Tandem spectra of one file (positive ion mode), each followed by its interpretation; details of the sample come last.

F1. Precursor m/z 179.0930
>50%: 137.0825 [C6H9N4+ loss of C2H2O] | 15-50%: 95.0604 [C5H7N2+ loss of C3H4N2O] | 4-15%: 68.0498 [C4H6N+] / 120.0558 [C6H6N3+ loss of C2H5NO] / 138.0865 / 179.0930 [precursor] | <4%: 110.0712 / 161.0823
Call: Ion formula C8H11N4O+; adduct and structure open. (p = 1.00). Elutes at 0.0 min.

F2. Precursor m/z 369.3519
>50%: 109.1014 [C8H13+] / 135.1172 [C10H15+] / 147.1171 [C11H15+] / 161.1327 [C12H17+] / 369.3515 [precursor] | 15-50%: 69.0703 [C5H9+] / 71.0864 [C5H11+] / 81.0709 [C6H9+] / 83.0865 [C6H11+] / 95.0856 [C7H11+] / 123.1182 / 149.1349 / 175.1504 / 203.1826 | 4-15%: 57.0706 [C4H9+] / 67.0551 [C5H7+] / 97.1021 [C7H13+] / 105.0708 [C8H9+] / 107.0862 [C8H11+] / 111.1181 / 119.0870 / 121.1026 / 133.1026 / 136.1215 / 162.1374 / 176.1529 / 189.1659 / 201.1666 / 205.1990 / 215.1825 / 217.1983 / 229.1980 / 243.2137 / 244.2156 / 259.2454 / 337.7494
Call: Ion formula C27H45+; adduct and structure open. Likely class: Steroids and steroid derivatives. (p = 1.00). Elutes at 0.1 min.

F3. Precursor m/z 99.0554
>50%: 99.0553 [precursor] | 15-50%: 56.0374 / 57.0452 [C2H5N2+ loss of C2H2O] / 71.0495 / 72.0447 [C3H6NO+ loss of HCN] | 4-15%: 55.0183 [C3H3O+ loss of CH4N2] / 55.0547 / 56.0500 [C3H6N+ loss of HNCO] / 58.0292 [C2H4NO+ loss of C2H3N] / 69.0338 / 71.0607 [C3H7N2+ loss of CO] / 81.0701 / 83.0241 [C3H3N2O+ loss of CH4] | <4%: 53.0395 / 54.0346 / 57.0344 [C3H5O+ loss of CH2N2] / 57.0707 / 58.0535 / 58.0659 / 59.0613 / 70.0659 / 72.0816 / 73.0488 / 79.0544 / 81.0344 / 82.0289 [C4H4NO+ loss of NH3] / 82.0659 / 83.0501 / 83.0865 / 85.0405 [C3H5N2O+ loss of CH2]
Call: C4H7N2O+; most likely C4H6N2O as [M+H]+. No structure assigned. (p = 0.89). Elutes at 0.1 min.

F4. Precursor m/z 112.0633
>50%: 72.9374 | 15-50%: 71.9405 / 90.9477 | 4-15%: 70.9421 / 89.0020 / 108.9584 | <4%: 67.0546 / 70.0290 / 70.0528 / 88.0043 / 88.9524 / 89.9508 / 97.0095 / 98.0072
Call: Not annotated. Elutes at 0.1 min.

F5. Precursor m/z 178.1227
>50%: 178.1228 [precursor] | 15-50%: 58.0656 [C3H8N+] / 119.0493 [C8H7O+ loss of C3H9N] | 4-15%: 88.0225 / 91.0542 [C7H7+ loss of C4H9NO] / 120.0542 / 131.9745 / 149.9853 / 155.9748 / 172.9528 / 174.9849 | <4%: 90.9484 / 105.0708 / 113.9646 / 115.9805 / 119.0868 / 121.0659 [C8H9O+ loss of C3H7N] / 138.0672 / 146.9634 / 147.0463 / 154.9433 / 159.9719
Call: Ion formula C11H16NO+; adduct and structure open. (p = 0.99). Elutes at 0.2 min.
Structure candidates for C11H16NO [M]+, most likely first: (2-formylphenyl)methyl-trimethylazanium, C[N+](C)(C)Cc1ccccc1C=O: 30%; (3-formylphenyl)methyl-trimethylazanium, C[N+](C)(C)Cc1cccc(C=O)c1: 27%; trimethyl(phenacyl)azanium, C[N+](C)(C)CC(=O)c1ccccc1: 10%; (4-formylphenyl)methyl-trimethylazanium, C[N+](C)(C)Cc1ccc(C=O)cc1: 8%; other: 25%

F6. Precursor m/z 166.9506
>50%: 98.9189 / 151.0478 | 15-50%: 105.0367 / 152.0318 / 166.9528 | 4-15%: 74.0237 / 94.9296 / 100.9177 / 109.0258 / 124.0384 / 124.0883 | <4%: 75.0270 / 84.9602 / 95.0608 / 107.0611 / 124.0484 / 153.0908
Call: No annotation. Elutes at 0.3 min.

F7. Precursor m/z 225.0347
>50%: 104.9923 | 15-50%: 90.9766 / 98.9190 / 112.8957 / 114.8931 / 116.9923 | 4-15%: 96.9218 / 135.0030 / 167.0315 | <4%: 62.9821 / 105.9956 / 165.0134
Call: No annotation. Elutes at 0.3 min.

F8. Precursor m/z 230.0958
>50%: 127.0326 [C5H7N2S+] / 186.1061 [C8H16N3S+ loss of CO2] | 15-50%: 60.0812 [C3H10N+ protonated trimethylamine] / 230.0956 [precursor] | 4-15%: 70.0654 / 112.8958 / 114.8932 / 116.0706 / 128.0365 / 156.0404 / 187.1095 | <4%: 69.0576 / 100.0215 / 129.0282 / 196.0607
Call: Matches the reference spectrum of Ergothioneine. Formula C9H15N3O2S, ion [M+H]+, structure C[N+](C)(C)C(Cc1cnc([S-])[nH]1)C(=O)O. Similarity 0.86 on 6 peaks. Elutes at 0.4 min.

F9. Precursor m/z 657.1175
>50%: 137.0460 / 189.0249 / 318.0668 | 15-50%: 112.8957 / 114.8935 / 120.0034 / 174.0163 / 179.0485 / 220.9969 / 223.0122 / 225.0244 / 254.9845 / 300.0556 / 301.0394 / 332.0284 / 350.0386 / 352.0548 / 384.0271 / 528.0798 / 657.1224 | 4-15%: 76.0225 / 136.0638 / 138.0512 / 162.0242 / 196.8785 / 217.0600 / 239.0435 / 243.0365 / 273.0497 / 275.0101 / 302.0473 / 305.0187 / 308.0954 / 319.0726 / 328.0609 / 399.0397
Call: No confident match or formula. Elutes at 0.4 min.

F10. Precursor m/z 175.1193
>50%: 60.0560 / 70.0654 [C4H8N+] / 116.0707 [C5H10NO2+ loss of CH5N3] / 175.1191 [precursor] | 15-50%: 84.0445 / 130.0323 / 130.0976 [C5H12N3O+ loss of CH3NO] / 158.0923 [C6H12N3O2+ loss of NH3] / 159.0764 / 160.0756 | 4-15%: 71.0687 / 72.0810 [C4H10N+] / 86.0059 / 86.9899 / 105.0005 / 112.0216 / 112.0870 [C5H10N3+ loss of CH5NO2] / 113.0710 [C5H9N2O+ loss of CH6N2O] / 115.0867 [C5H11N2O+ loss of CH4N2O] / 148.0426 / 151.9375 / 157.1083 [C6H13N4O+ loss of H2O] | <4%: 56.9652 / 58.9954 / 84.0808 / 84.9599 / 100.9911 / 102.0372 / 114.0550 / 114.1027 [C5H12N3+ loss of CH3NO2] / 117.0740 / 119.0016 / 129.1024 / 131.0163 / 132.0115 / 158.0267
Call: [M+H]+ of C6H14N4O2. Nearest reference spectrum Arginine, N=C(N)NCCCC(N)C(=O)O; the fit is partial, so an isomer is as likely. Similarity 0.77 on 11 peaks. Elutes at 0.5 min.

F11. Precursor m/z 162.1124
>50%: 162.1124 [precursor] | 15-50%: 60.0812 [C3H10N+] / 103.0390 [C4H7O3+ loss of C3H9N] | 4-15%: 62.9821 / 85.0285 [C4H5O2+ loss of C3H11NO] / 98.0600 [C5H8NO+ loss of C2H8O2] / 102.0914 [C5H12NO+ loss of C2H4O2] / 117.0547 [C5H9O3+ loss of C2H7N] | <4%: 55.0183 / 57.0339 [C3H5O+] / 58.0655 [C3H8N+] / 58.9954 / 61.0845 / 69.0338 [C4H5O+ loss of C3H11NO2] / 71.0494 [C4H7O+ loss of C3H9NO2] / 73.0107 / 73.0286 [C3H5O2+ loss of C4H11NO] / 75.0442 / 83.0128 [C4H3O2+ loss of C3H13NO] / 83.0493 [C5H7O+ loss of C2H9NO2] / 84.0446 / 84.0811 / 84.9598 / 86.9901 / 87.0442 / 99.0262 / 99.0441 [C5H7O2+ loss of C2H9NO] / 104.0423 / 105.0004 / 116.0528 / 116.0706 [C5H10NO2+ loss of C2H6O] / 119.0168 / 127.0390 / 144.0657 / 145.0317 / 147.0477
Call: Ion formula C7H16NO3+; adduct and structure open. (p = 1.00). Elutes at 0.5 min.

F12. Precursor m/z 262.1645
>50%: 85.0285 [C4H5O2+] / 262.1644 [precursor] | 15-50%: 82.9450 / 145.0497 [C6H9O4+] | 4-15%: 60.0812 [C3H10N+] / 80.9479 / 84.0444 [C4H6NO+] / 86.0318 / 112.8956 / 120.0809 [C8H10N+] / 142.0324 | <4%: 59.0495 / 70.0654 / 84.0808 / 86.0965 / 98.9843 / 103.0389 / 114.8933 / 129.1027 / 144.1018 / 146.0535 / 156.0767 / 164.9310 / 170.0271 / 185.0809 / 203.0525 / 212.1217
Call: Level 3: CAR 5:0;O | C12H23NO5 | [M+H]+. Only the carbons, unsaturation and extra oxygens of the chain are known. Elutes at 0.5 min.

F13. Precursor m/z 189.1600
>50%: 84.0808 [C5H10N+] / 130.0865 [C6H12NO2+ loss of C3H9N] / 189.1599 [precursor] | 15-50%: 60.0812 [C3H10N+ protonated trimethylamine] | 4-15%: 85.0841 / 131.0900 / 162.0548 / 173.0710 | <4%: 86.0964 [C5H12N+] / 105.9630 / 114.8932 / 144.1383 [C8H18NO+ loss of CH3NO] / 174.0552
Call: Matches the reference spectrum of Nepsilon,nepsilon,nepsilon-trimethyllysine. Formula C9H20N2O2, ion [M+H]+, structure C[N+](C)(C)CCCCC(N)C(=O)[O-]. Isomers are not excluded. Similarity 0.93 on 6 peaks. Elutes at 0.5 min.

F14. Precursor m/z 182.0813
>50%: 136.0759 [C8H10NO+ tyrosine immonium] | 15-50%: 113.9638 / 119.0493 [C8H7O+ loss of CH5NO2] / 123.0441 [C7H7O2+ loss of C2H5NO] / 131.9743 / 147.0442 [C9H7O2+ loss of H2O + NH3] / 165.0547 [C9H9O3+ loss of NH3] | 4-15%: 72.9381 / 91.0542 [C7H7+ benzyl/tropylium] / 130.9821 / 137.0795 / 141.9587 / 159.0131 / 159.9691 / 182.0842 | <4%: 86.0964 / 90.9486 / 95.0494 / 116.9675 / 124.0493 / 124.0775 / 125.0211 / 142.0518 / 155.9772 / 158.9765 / 166.0602
Call: Best structure, with high confidence: Tyrosine, NC(Cc1ccc(O)cc1)C(=O)O (C9H11NO3, [M+H]+). (p = 0.93). Elutes at 0.6 min.
Structure candidates for C9H11NO3 [M+H]+, most likely first: Tyrosine, NC(Cc1ccc(O)cc1)C(=O)O: 93%; other: 7%

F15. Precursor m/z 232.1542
>50%: 85.0285 [C4H5O2+] | 15-50%: 173.0810 [C8H13O4+ loss of C3H9N] / 232.1541 [precursor] | 4-15%: 60.0812 [C3H10N+] / 74.0603 / 86.0318 | <4%: 70.0655 / 96.9219 / 114.8932 / 131.9508 / 144.1022 [C7H14NO2+ loss of C4H8O2] / 149.9610 / 173.9610 / 174.0843 / 185.9606 / 196.8778
Call: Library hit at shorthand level: CAR 4:0 | C11H21NO4 | [M+H]+. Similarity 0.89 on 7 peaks. Elutes at 0.6 min.

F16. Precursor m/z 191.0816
>50%: 173.0710 [C10H9N2O+ loss of H2O] / 191.0816 [precursor] | 4-15%: 84.0809 / 105.9629 / 146.0272 / 167.9771 / 174.0744 | <4%: 88.0395 / 107.9598 / 139.9822 / 145.0760
Call: C10H11N2O2+; most likely C10H10N2O2 as [M+H]+. No structure assigned. (p = 0.95). Elutes at 0.8 min.
Structure candidates for C10H10N2O2 [M+H]+, most likely first: Procodazole, O=C(O)CCc1nc2ccccc2[nH]1: 25%; 2-[(1S)-1-hydroxyethyl]-1H-quinazolin-4-one, CC(O)c1nc(O)c2ccccc2n1: 3%; other: 72%

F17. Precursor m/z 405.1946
>50%: 173.1285 [C8H17N2O2+] | 15-50%: 86.0973 [C5H12N+] / 201.1234 [C9H17N2O3+] / 205.0818 [C7H13N2O5+] | 4-15%: 60.0451 [C2H6NO+] / 87.0561 [C3H7N2O+] / 90.0558 [C3H8NO2+] / 97.0290 [C5H5O2+] / 170.0471 / 174.1344 / 187.0733 / 316.1537 | <4%: 70.0659 / 88.0400 / 124.0404 / 128.1087 / 145.0618 / 159.0786
Call: C16H29N4O8+; most likely C16H28N4O8 as [M+H]+. No structure assigned. (p = 1.00). Elutes at 0.9 min.
Structure candidates for C16H28N4O8 [M+H]+, most likely first: CC(C)CC(NC(=O)C(N)CO)C(=O)NC(CC(=O)O)C(=O)NC(C)C(=O)O (in silico): 17%; other: 83%

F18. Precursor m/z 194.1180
>50%: 194.1178 [precursor] | 15-50%: 58.0656 [C3H8N+] / 135.0442 [C8H7O2+ loss of C3H9N] / 172.9528 | 4-15%: 109.9588 / 136.0482 / 188.9247 / 190.9641 | <4%: 70.0658 [C4H8N+] / 89.0606 / 93.0708 [C7H9+] / 107.0499 [C7H7O+ loss of C4H9NO] / 108.9620 / 120.0461 / 121.0298 / 126.9731 / 131.9523 / 141.9713 / 144.9996 / 149.0724 / 149.9630 / 153.9503 / 154.9438 / 170.9162 / 170.9751 / 171.9603 / 172.9795 / 172.9941
Call: Ion formula C11H16NO2+; adduct and structure open. (p = 0.99). Elutes at 0.9 min.

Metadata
Organism or sample type: Mus musculus
MS platform: Q-Exactive
Preparation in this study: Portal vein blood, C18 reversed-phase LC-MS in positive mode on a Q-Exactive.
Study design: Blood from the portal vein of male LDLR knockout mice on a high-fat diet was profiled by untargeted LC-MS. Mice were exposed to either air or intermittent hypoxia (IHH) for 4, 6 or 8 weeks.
Material: portal vein blood
Medium: high-fat diet
Genotype: LDLR knockout
Method: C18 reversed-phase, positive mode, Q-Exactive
Study: Mouse Blood Metabolites
MassIVE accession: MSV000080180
